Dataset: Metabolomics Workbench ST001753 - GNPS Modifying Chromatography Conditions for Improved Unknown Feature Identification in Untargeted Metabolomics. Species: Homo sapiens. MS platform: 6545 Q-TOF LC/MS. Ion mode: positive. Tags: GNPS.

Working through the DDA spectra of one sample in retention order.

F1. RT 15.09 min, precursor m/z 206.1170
strong (>30%): 160.111 [C11H14N+ (loss of CH2O2)]
medium (5-30%): 120.081 [C8H10N+ (loss of C4H6O2)] 79.053 [C6H7+] 128.062 [C10H8+•] 103.053 [C8H7+] 107.049 [C7H7O+ (loss of C5H9NO)] 83.048 [C5H7O+] 206.119 [C12H16NO2+ (precursor)]
weak (<5%): 58.064 [C3H8N+] 137.081 131.073 135.090 41.040
-> C12H16NO2+; most likely C12H15NO2 as [M+H]+. No structure assigned. Class: Carboxylic acids and derivatives.
Ranked candidates: 3-phenyl-2-(prop-1-en-2-ylamino)propanoic acid, C=C(C)NC(Cc1ccccc1)C(=O)O as [M+H]+ 7%; 3-phenyl-2-(prop-2-enylamino)propanoic acid, C=CCNC(Cc1ccccc1)C(=O)O as [M+H]+ 6%; 2-(2-hydroxypropylamino)-3-phenylpropanoic acid, CC(O)CNC(Cc1ccccc1)C(=O)O as [M+H-H2O]+ 6%; 2-(cyclopropylamino)-3-phenylpropanoic acid, O=C(O)C(Cc1ccccc1)NC1CC1 as [M+H]+ 4%; other 77%

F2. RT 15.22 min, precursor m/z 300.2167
strong (>30%): 85.028 [C4H5O2+]
medium (5-30%): 255.112 241.142 [C13H21O4+ (loss of C3H9N)] 69.070 [C5H9+] 139.112 [C9H15O+] 300.214 [C16H30NO4+ (precursor)] 241.093
weak (<5%): 157.119 227.117 240.084
-> acylcarnitine; CAR 9:1; C16H29NO4; [M+H]+.

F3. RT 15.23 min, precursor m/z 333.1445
strong (>30%): 174.090 [C11H12NO+] 315.133 [C17H19N2O4+ (loss of H2O)] 190.085 [C11H12NO2+] 231.112 [C13H15N2O2+] 215.117 [C13H15N2O+] 136.075 [C8H10NO+] 333.143 [C17H21N2O5+ (precursor)] 291.133 [C15H19N2O4+ (loss of C2H2O)] 205.096 [C11H13N2O2+] 233.127 [C13H17N2O2+] 216.101 [C13H14NO2+] 162.090 [C10H12NO+] 269.127 [C16H17N2O2+ (loss of CH2O2 + H2O)]
medium (5-30%): 287.138 [C16H19N2O3+ (loss of CH2O2)] 188.070 [C11H10NO2+] 138.054 [C7H8NO2+] 96.044 [C5H6NO+] 212.091 [C10H14NO4+]
-> Best ion formula, uncertain: C17H21N2O5+.

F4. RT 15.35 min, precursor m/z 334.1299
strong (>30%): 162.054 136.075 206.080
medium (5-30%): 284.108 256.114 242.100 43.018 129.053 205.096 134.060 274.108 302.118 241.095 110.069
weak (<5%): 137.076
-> No confident match or formula.

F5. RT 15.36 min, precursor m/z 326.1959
strong (>30%): 85.028 [C4H5O2+] 183.101 [C10H15O3+]
medium (5-30%): 326.195 [C17H28NO5+ (precursor)] 165.092 [C10H13O2+] 267.120 144.103 283.086
-> acylcarnitine; CAR 10:3;O; C17H27NO5; [M+H]+. Only the carbons, unsaturation and extra oxygens of the chain are known.

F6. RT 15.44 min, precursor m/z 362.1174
strong (>30%): 362.116 [C17H20N3O4S+ (precursor)] 150.091 [C9H12NO+] 298.154 [C17H20N3O2+ (loss of O2S)] 168.101 [C9H14NO2+] 149.071 [C8H9N2O+]
medium (5-30%): 195.021 214.052 [C9H12NO3S+] 151.099 [C9H13NO+•] 166.086 [C9H12NO2+] 120.080 [C8H10N+] 136.075 [C8H10NO+]
weak (<5%): 283.130
-> Formula C17H19N3O4S, ion [M+H]+. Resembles Omeprazole sulfone (COc1ccc2[nH]c(S(=O)(=O)Cc3ncc(C)c(OC)c3C)nc2c1) but not peak for peak; possibly an isomer. Belongs to Organoheterocyclic compounds / Benzimidazoles.

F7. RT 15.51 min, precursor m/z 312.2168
strong (>30%): 85.028 [C4H5O2+]
medium (5-30%): 60.081 [C3H10N+] 312.216 [C17H30NO4+ (precursor)] 109.101 [C8H13+] 133.101 [C10H13+]
weak (<5%): 151.111 [C10H15O+] 67.054 [C5H7+]
-> Lipid: CAR 10:2 (C17H29NO4, [M+H]+).

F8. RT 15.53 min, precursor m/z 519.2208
strong (>30%): 343.187 [C19H28NaO4+] 519.219 [C25H36NaO10+ (precursor)]
medium (5-30%): 199.020 [C6H8NaO6+] 344.189
-> C25H36NaO10+; most likely C25H36O10 as [M+Na]+. No structure assigned.

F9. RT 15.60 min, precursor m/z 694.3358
strong (>30%): 694.333 [C38H44N7O6+ (precursor)] 579.270
medium (5-30%): 285.133 432.202 [C24H26N5O3+] 110.071 [C5H8N3+] 414.194 257.138 70.066 [C4H8N+] 580.275
weak (<5%): 676.322 [C38H42N7O5+ (loss of H2O)] 551.272 116.071 [C5H10NO2+] 442.215 [C32H28NO+] 263.137 410.202 [C18H28N5O6+] 295.144 [C18H19N2O2+] 419.243
-> C38H44N7O6+; most likely C38H43N7O6 as [M+H]+. No structure assigned. Class: Polypeptides.

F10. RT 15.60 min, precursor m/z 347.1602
strong (>30%): 215.118 [C13H15N2O+]
medium (5-30%): 347.160 [C18H23N2O5+ (precursor)] 101.024 [C4H5O3+] 116.070 [C5H10NO2+] 269.126 [C16H17N2O2+ (loss of C2H6O3)] 315.130
weak (<5%): 301.154 [C17H21N2O3+ (loss of CH2O2)] 216.119
-> C18H23N2O5+; most likely C18H22N2O5 as [M+H]+. No structure assigned.

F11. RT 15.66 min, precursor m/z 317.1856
strong (>30%): 188.070 [C11H10NO2+] 146.059 [C9H8NO+] 132.081 [C9H10N+]
medium (5-30%): 271.180 [C17H23N2O+ (loss of CH2O2)] 253.172 144.080 [C10H10N+] 123.078 186.113 [C9H16NO3+] 271.108 299.112 299.171 86.097 [C5H12N+]
weak (<5%): 237.120
-> C18H25N2O3+; most likely C18H24N2O3 as [M+H]+. No structure assigned.

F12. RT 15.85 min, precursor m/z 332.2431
strong (>30%): 85.029 [C4H5O2+] 332.242 [C17H34NO5+ (precursor)]
medium (5-30%): 60.081 [C3H10N+] 145.049 [C6H9O4+] 153.127 [C10H17O+] 255.158 [C14H23O4+ (loss of C3H11NO)] 103.039 [C4H7O3+]
weak (<5%): 144.101 [C7H14NO2+] 135.116 [C10H15+]
-> acylcarnitine; CAR 10:0;O; C17H33NO5; [M+H]+.

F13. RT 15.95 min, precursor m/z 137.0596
strong (>30%): 81.069 [C6H9+ (loss of C2O2)] 79.054 [C6H7+ (loss of C2H2O2)] 41.039 [C3H5+ (loss of C5H4O2)] 109.065 [C7H9O+ (loss of CO)] 53.039 [C4H5+ (loss of C4H4O2)]
medium (5-30%): 69.034 [C4H5O+ (loss of C4H4O)] 137.059 [C8H9O2+ (precursor)] 91.054 [C7H7+ (loss of CH2O2)] 65.039 [C5H5+ (loss of C3H4O2)] 77.039 [C6H5+ (loss of C2H4O2)] 94.041 109.100 43.018 [C2H3O+ (loss of C6H6O)] 67.019 [C4H3O+ (loss of C4H6O)] 118.920 107.046 55.055 81.033 [C5H5O+ (loss of C3H4O)]
-> Ion formula C8H9O2+; adduct and structure open.

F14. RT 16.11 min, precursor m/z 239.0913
strong (>30%): 193.085 [C11H13O3+ (loss of CH2O2)] 179.070 [C10H11O3+ (loss of C2H4O2)]
medium (5-30%): 165.053 [C9H9O3+ (loss of C3H6O2)] 133.064 [C9H9O+] 161.059 [C10H9O2+ (loss of C2H6O3)] 175.075 [C11H11O2+ (loss of CH2O2 + H2O)] 91.054 [C7H7+] 55.018 [C3H3O+] 177.090 [C11H13O2+ (loss of CH2O3)] 221.082 [C12H13O4+ (loss of H2O)] 119.085 [C9H11+] 107.085 [C8H11+]
weak (<5%): 119.049 [C8H7O+] 239.090 [C12H15O5+ (precursor)] 147.080 [C10H11O+ (loss of C2H4O4)]
-> C12H15O5+; most likely C12H14O5 as [M+H]+. No structure assigned.
Ranked candidates for C12H14O5 [M+H]+: 3-carboxy-4-methyl-5-propylene-2-furanpropanoic acid, CC=Cc1oc(CCC(=O)O)c(C(=O)O)c1C 22%; 3,4-dimethyl-5-carboxyethyl-2-furanacrylic acid, Cc1c(C=CC(=O)O)oc(CCC(=O)O)c1C 5%; other 73%

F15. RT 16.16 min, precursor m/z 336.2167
strong (>30%): 85.028 [C4H5O2+]
medium (5-30%): 147.116 [C11H15+] 336.215 [C19H30NO4+ (precursor)] 60.082 [C3H10N+] 144.101 [C7H14NO2+] 119.085 [C9H11+] 277.143 [C16H21O4+ (loss of C3H9N)]
weak (<5%): 83.084 [C6H11+] 175.111 [C12H15O+] 157.049 [C7H9O4+] 79.053 [C6H7+]
-> Ion formula C19H30NO4+; adduct and structure open. Class: Fatty Acyls.

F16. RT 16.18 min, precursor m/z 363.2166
strong (>30%): 363.214 [C21H31O5+ (precursor)] 163.111 [C11H15O+]
medium (5-30%): 285.184 [C19H25O2+ (loss of C2H6O3)] 247.059 267.173 [C19H23O+ (loss of C2H8O4)] 345.206 [C21H29O4+ (loss of H2O)] 171.118 [C13H15+] 281.187 327.196 [C21H27O3+ (loss of 2 H2O)] 161.096 [C11H13O+] 309.182 105.069 [C8H9+] 121.066 191.107 [C12H15O2+] 81.071 [C6H9+] 249.163 [C19H21+] 145.101 [C11H13+]
weak (<5%): 171.080 [C12H11O+]
-> C21H31O5+; most likely C21H30O5 as [M+H]+. No structure assigned. Class: Steroids and steroid derivatives.
Ranked candidates for C21H30O5 [M+H]+: CC12CCC(=O)C=C1CCC1C2C(=O)CC2(C)C1CCC2(O)C(O)CO 29%; CC(=O)C1(O)CCC2C3CC(O)C4=CC(=O)CCC4(C)C3C(O)CC21C 8%; CC(=O)C1(O)CCC2C3C(O)C(=O)C4=CC(O)CCC4(C)C3CCC21C 4%; other 59%

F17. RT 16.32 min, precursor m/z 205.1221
strong (>30%): 107.049 [C7H7O+ (loss of C6H10O)] 117.070 [C9H9+ (loss of C4H8O2)] 163.075 [C10H11O2+ (loss of C3H6)] 159.116 [C12H15+ (loss of CH2O2)]
medium (5-30%): 119.085 [C9H11+ (loss of C4H6O2)] 91.054 [C7H7+] 131.085 [C10H11+ (loss of C3H6O2)] 55.054 [C4H7+] 177.090 [C11H13O2+ (loss of C2H4)] 105.070 [C8H9+]
weak (<5%): 145.100 [C11H13+ (loss of C2H4O2)] 135.080 [C9H11O+ (loss of C4H6O)]
-> Ion formula C13H17O2+; adduct and structure open. Class: Phenylpropanoic acids.

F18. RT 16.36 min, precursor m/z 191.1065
strong (>30%): 117.069 [C9H9+ (loss of C3H6O2)] 145.100 [C11H13+ (loss of CH2O2)] 107.049 [C7H7O+ (loss of C5H8O)]
medium (5-30%): 91.054 [C7H7+] 163.074 [C10H11O2+ (loss of C2H4)] 118.077 [C9H10+•] 119.085 [C9H11+ (loss of C3H4O2)] 105.069 [C8H9+ (loss of C4H6O2)] 130.077 115.053 [C9H7+ (loss of C3H8O2)]
-> Ion formula C12H15O2+; adduct and structure open. Possibly formed in the source.

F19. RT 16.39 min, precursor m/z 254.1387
strong (>30%): 191.106 [C12H15O2+ (loss of CH5NO2)] 145.100 [C11H13+] 163.076 [C10H11O2+ (loss of C3H9NO2)] 219.100 [C13H15O3+ (loss of H2O + NH3)]
medium (5-30%): 85.029 [C4H5O2+] 102.947 166.135 117.069 [C9H9+] 173.097 83.067 169.991 137.004 141.052 70.065 153.083 226.007 125.095 [C8H13O+] 43.017 [C2H3O+]
-> [M+NH4]+ of C13H16O4: Ibuprofen carboxy acid, CC(Cc1ccc(C(C)C(=O)O)cc1)C(=O)O. Class: Phenylpropanoic acids.
Ranked candidates for C13H16O4 [M+NH4]+: Ibuprofen carboxy acid, CC(Cc1ccc(C(C)C(=O)O)cc1)C(=O)O 94%; other 6%

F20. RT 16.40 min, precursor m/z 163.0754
strong (>30%): 107.049 [C7H7O+ (loss of C3H4O)] 91.054 [C7H7+ (loss of C3H4O2)] 117.069 [C9H9+ (loss of CH2O2)]
medium (5-30%): 118.077 [C9H10+•] 77.039 [C6H5+ (loss of C4H6O2)] 104.062 [C8H8+•] 79.054 [C6H7+ (loss of C4H4O2)] 115.054 [C9H7+ (loss of CH4O2)] 119.085 [C9H11+ (loss of CO2)] 103.053 [C8H7+ (loss of C2H4O2)] 41.039 [C3H5+]
weak (<5%): 93.069 [C7H9+ (loss of C3H2O2)]
-> Ion formula C10H11O2+; adduct and structure open. Possibly formed in the source. Possibly an in-source product of F19.
